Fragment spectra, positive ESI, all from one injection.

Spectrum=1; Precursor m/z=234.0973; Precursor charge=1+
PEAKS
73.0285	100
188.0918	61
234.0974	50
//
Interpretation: Composition C9H16NO6+; not identified further. Class: Carboxylic acids and derivatives. RT = 18.0 min.
Annotated peaks: m/z 234.0974 precursor | m/z 188.0918 C8H14NO4+ | m/z 73.0285 C3H5O2+
Candidates for C9H15NO6 [M+H]+, with the chance of each: 2-[bis(2-formyloxyethyl)amino]ethyl formate, O=COCCN(CCOC=O)CCOC=O, p=42% | 3-[bis(2-formyloxyethyl)amino]propanoic acid, O=COCCN(CCOC=O)CCC(=O)O, p=5% | 3-[bis(2-carboxyethyl)amino]propanoic acid, O=C(O)CCN(CCC(=O)O)CCC(=O)O, p=4% | other, p=49%

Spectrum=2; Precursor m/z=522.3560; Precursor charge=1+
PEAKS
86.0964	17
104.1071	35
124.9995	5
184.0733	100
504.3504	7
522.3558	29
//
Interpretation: [M+H]+ of LPC 18:1, C26H52NO7P (rule-based lipid annotation). RT = 18.0 min.
Annotated peaks: m/z 522.3558 precursor | m/z 184.0733 C5H15NO4P+ | m/z 124.9995 C2H6O4P+ | m/z 104.1071 C5H14NO+ | m/z 86.0964 C5H12N+

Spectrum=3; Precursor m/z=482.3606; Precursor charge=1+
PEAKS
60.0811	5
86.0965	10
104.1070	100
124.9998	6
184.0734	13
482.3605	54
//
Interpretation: Lipid LPC O-16:0 (C24H52NO6P, [M+H]+), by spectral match. Class: ether lysophosphatidylcholine. RT = 18.0 min.
Annotated peaks: m/z 482.3605 precursor | m/z 184.0734 C5H15NO4P+ | m/z 124.9998 C2H6O4P+ | m/z 104.1070 C5H14NO+ | m/z 86.0965 C5H12N+ | m/z 60.0811 C3H10N+

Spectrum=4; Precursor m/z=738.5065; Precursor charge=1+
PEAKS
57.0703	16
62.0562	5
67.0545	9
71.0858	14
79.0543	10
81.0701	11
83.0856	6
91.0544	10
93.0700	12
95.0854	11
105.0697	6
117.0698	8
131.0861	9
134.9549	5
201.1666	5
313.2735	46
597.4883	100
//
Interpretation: PE 36:5, C41H72NO8P, [M+H]+; phosphatidylethanolamine by its class-specific fragments. RT = 18.1 min.
Annotated peaks: m/z 597.4883 C39H65O4+ | m/z 313.2735 C19H37O3+ | m/z 131.0861 C10H11+ | m/z 117.0698 C9H9+ | m/z 105.0697 C8H9+ | m/z 95.0854 C7H11+ | m/z 93.0700 C7H9+ | m/z 91.0544 C7H7+ | m/z 83.0856 C6H11+ | m/z 81.0701 C6H9+ | m/z 79.0543 C6H7+ | m/z 71.0858 C5H11+ | m/z 67.0545 C5H7+ | m/z 57.0703 C4H9+

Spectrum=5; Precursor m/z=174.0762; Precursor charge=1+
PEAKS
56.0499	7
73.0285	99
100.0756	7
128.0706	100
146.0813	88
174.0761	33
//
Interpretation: Composition C7H12NO4+; not identified further. RT = 18.0 min.
Annotated peaks: m/z 174.0761 precursor | m/z 146.0813 C6H12NO3+ | m/z 128.0706 C6H10NO2+ | m/z 100.0756 C5H10NO+ | m/z 73.0285 C3H5O2+ | m/z 56.0499 C3H6N+

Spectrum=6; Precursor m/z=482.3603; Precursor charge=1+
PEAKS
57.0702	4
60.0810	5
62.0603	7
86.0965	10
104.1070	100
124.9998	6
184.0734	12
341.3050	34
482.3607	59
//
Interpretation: Level 3: C24H52NO6P | [M+H]+ | LPC O-16:0 or isomer. (ether lysophosphatidylcholine). RT = 18.1 min.
Annotated peaks: m/z 482.3607 precursor | m/z 184.0734 C5H15NO4P+ | m/z 124.9998 C2H6O4P+ | m/z 104.1070 C5H14NO+ | m/z 86.0965 C5H12N+ | m/z 60.0810 C3H10N+ | m/z 57.0702 C4H9+

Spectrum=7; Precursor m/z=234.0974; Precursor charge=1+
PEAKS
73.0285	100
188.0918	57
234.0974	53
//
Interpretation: Composition C9H16NO6+; not identified further. RT = 18.2 min.
Annotated peaks: m/z 234.0974 precursor | m/z 188.0918 C8H14NO4+ | m/z 73.0285 C3H5O2+
Candidates for C9H15NO6 [M+H]+, with the chance of each: 2-[bis(2-formyloxyethyl)amino]ethyl formate, O=COCCN(CCOC=O)CCOC=O, p=42% | 3-[bis(2-formyloxyethyl)amino]propanoic acid, O=COCCN(CCOC=O)CCC(=O)O, p=5% | 3-[bis(2-carboxyethyl)amino]propanoic acid, O=C(O)CCN(CCC(=O)O)CCC(=O)O, p=4% | other, p=49%

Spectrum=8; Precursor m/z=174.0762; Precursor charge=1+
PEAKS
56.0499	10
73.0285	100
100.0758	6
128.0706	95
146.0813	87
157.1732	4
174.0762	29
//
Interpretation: Composition C7H12NO4+; not identified further. RT = 18.2 min.
Annotated peaks: m/z 174.0762 precursor | m/z 146.0813 C6H12NO3+ | m/z 128.0706 C6H10NO2+ | m/z 100.0758 C5H10NO+ | m/z 73.0285 C3H5O2+ | m/z 56.0499 C3H6N+

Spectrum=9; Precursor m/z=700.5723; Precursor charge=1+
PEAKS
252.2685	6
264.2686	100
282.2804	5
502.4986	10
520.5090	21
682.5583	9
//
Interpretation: Head-group and chain ions give hexosylceramide: HexCer 18:1;O2/16:0, C40H77NO8, [M+H]+. RT = 18.0 min.
Annotated peaks: m/z 520.5090 C34H66NO2+ | m/z 502.4986 C34H64NO+ | m/z 264.2686 C18H34N+ | m/z 252.2685 C17H34N+

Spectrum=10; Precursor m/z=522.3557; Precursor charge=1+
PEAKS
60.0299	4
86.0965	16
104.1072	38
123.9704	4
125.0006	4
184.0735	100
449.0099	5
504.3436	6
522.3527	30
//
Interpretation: Lipid: LPC 18:1 (C26H52NO7P, [M+H]+). RT = 18.1 min.
Annotated peaks: m/z 522.3527 precursor | m/z 184.0735 C5H15NO4P+ | m/z 125.0006 C2H6O4P+ | m/z 104.1072 C5H14NO+ | m/z 86.0965 C5H12N+

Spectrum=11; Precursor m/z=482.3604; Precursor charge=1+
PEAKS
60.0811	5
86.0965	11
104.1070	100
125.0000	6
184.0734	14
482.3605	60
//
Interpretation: [M+H]+ of LPC O-16:0, C24H52NO6P; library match, given at the level the spectrum supports. Belongs to ether lysophosphatidylcholine. RT = 18.0 min.
Annotated peaks: m/z 482.3605 precursor | m/z 184.0734 C5H15NO4P+ | m/z 125.0000 C2H6O4P+ | m/z 104.1070 C5H14NO+ | m/z 86.0965 C5H12N+ | m/z 60.0811 C3H10N+

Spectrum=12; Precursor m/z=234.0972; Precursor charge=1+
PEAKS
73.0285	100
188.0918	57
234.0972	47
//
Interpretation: Composition C9H16NO6+; not identified further. RT = 18.1 min.
Annotated peaks: m/z 234.0972 precursor | m/z 188.0918 C8H14NO4+ | m/z 73.0285 C3H5O2+
Candidates for C9H15NO6 [M+H]+, with the chance of each: 2-[bis(2-formyloxyethyl)amino]ethyl formate, O=COCCN(CCOC=O)CCOC=O, p=42% | 3-[bis(2-formyloxyethyl)amino]propanoic acid, O=COCCN(CCOC=O)CCC(=O)O, p=5% | 3-[bis(2-carboxyethyl)amino]propanoic acid, O=C(O)CCN(CCC(=O)O)CCC(=O)O, p=4% | other, p=49%

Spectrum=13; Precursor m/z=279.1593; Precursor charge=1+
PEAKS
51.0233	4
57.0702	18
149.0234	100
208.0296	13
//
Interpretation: Likely formula C16H22O4 ([M+H]+, ion C16H23O4+). Class: Benzene and substituted derivatives. RT = 18.1 min.
Annotated peaks: m/z 149.0234 C8H5O3+ | m/z 57.0702 C4H9+ | m/z 51.0233 C4H3+
Candidates for C16H22O4 [M+H]+, with the chance of each: Dibutyl phthalate, CCCCOC(=O)c1ccccc1C(=O)OCCCC, p=30% | Diisobutyl phthalate, CC(C)COC(=O)c1ccccc1C(=O)OCC(C)C, p=14% | MEHP, CCCCC(CC)COC(=O)c1ccccc1C(=O)O, p=4% | other, p=52%

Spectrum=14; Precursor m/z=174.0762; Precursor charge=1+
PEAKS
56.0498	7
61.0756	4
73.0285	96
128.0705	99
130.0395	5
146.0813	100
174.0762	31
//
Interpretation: Composition C7H12NO4+; not identified further. RT = 18.0 min.
Annotated peaks: m/z 174.0762 precursor | m/z 146.0813 C6H12NO3+ | m/z 128.0705 C6H10NO2+ | m/z 73.0285 C3H5O2+ | m/z 56.0498 C3H6N+

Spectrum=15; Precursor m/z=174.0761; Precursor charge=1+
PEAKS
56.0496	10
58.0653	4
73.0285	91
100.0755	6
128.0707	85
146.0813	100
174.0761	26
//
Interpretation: Composition C7H12NO4+; not identified further. RT = 18.1 min.
Annotated peaks: m/z 174.0761 precursor | m/z 146.0813 C6H12NO3+ | m/z 128.0707 C6H10NO2+ | m/z 100.0755 C5H10NO+ | m/z 73.0285 C3H5O2+ | m/z 58.0653 C3H8N+ | m/z 56.0496 C3H6N+

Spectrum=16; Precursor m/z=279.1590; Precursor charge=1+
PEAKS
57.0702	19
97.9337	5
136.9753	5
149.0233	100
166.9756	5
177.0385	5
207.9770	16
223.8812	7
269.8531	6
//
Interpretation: Likely formula C16H22O4 ([M+H]+, ion C16H23O4+). Class: Benzene and substituted derivatives. RT = 18.1 min.
Annotated peaks: m/z 149.0233 C8H5O3+ | m/z 57.0702 C4H9+
Candidates for C16H22O4 [M+H]+, with the chance of each: Dibutyl phthalate, CCCCOC(=O)c1ccccc1C(=O)OCCCC, p=30% | Diisobutyl phthalate, CC(C)COC(=O)c1ccccc1C(=O)OCC(C)C, p=10% | other, p=60%

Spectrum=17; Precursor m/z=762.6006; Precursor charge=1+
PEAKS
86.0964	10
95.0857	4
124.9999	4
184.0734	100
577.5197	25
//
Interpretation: phosphatidylcholine; PC 34:0; C42H84NO8P; [M+H]+. RT = 18.1 min.
Annotated peaks: m/z 577.5197 C37H69O4+ | m/z 184.0734 C5H15NO4P+ | m/z 124.9999 C2H6O4P+ | m/z 95.0857 C7H11+ | m/z 86.0964 C5H12N+

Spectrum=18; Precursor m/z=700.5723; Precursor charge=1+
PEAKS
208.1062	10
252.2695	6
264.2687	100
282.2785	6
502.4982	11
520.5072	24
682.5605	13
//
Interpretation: Level 3: HexCer 18:1;O2/16:0 | C40H77NO8 | [M+H]+. Double-bond positions are not determined. RT = 18.1 min.
Annotated peaks: m/z 682.5605 C40H76NO7+ | m/z 502.4982 C34H64NO+ | m/z 282.2785 C18H36NO+ | m/z 264.2687 C18H34N+ | m/z 252.2695 C17H34N+

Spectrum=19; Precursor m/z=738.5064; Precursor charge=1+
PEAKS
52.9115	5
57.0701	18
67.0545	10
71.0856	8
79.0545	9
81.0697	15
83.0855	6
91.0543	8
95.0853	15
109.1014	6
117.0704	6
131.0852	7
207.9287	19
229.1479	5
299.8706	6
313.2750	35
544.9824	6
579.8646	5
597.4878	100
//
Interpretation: PE 36:5, C41H72NO8P, [M+H]+; phosphatidylethanolamine by its class-specific fragments. RT = 18.2 min.
Annotated peaks: m/z 597.4878 C39H65O4+ | m/z 131.0852 C10H11+ | m/z 117.0704 C9H9+ | m/z 109.1014 C8H13+ | m/z 95.0853 C7H11+ | m/z 91.0543 C7H7+ | m/z 83.0855 C6H11+ | m/z 81.0697 C6H9+ | m/z 79.0545 C6H7+ | m/z 71.0856 C5H11+ | m/z 67.0545 C5H7+ | m/z 57.0701 C4H9+

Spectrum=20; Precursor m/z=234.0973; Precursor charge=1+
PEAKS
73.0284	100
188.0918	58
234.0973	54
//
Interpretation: Composition C9H16NO6+; not identified further. Class: Carboxylic acids and derivatives. RT = 18.1 min.
Annotated peaks: m/z 234.0973 precursor | m/z 188.0918 C8H14NO4+ | m/z 73.0284 C3H5O2+
Candidates for C9H15NO6 [M+H]+, with the chance of each: 2-[bis(2-formyloxyethyl)amino]ethyl formate, O=COCCN(CCOC=O)CCOC=O, p=42% | 3-[bis(2-formyloxyethyl)amino]propanoic acid, O=COCCN(CCOC=O)CCC(=O)O, p=5% | 3-[bis(2-carboxyethyl)amino]propanoic acid, O=C(O)CCN(CCC(=O)O)CCC(=O)O, p=4% | other, p=49%

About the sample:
Acquired on: Q Exactive HF
Preparation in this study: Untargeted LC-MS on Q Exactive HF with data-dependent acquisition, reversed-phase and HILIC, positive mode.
Run details: method: reversed-phase LC, positive mode, DDA; run type: pooled QC
Project: Metabolomics Workbench ST001429 - GNPS MYC regulates ribosome biogenesis and mitochondrial gene expression programs through its interaction with Host Cell Factor-1
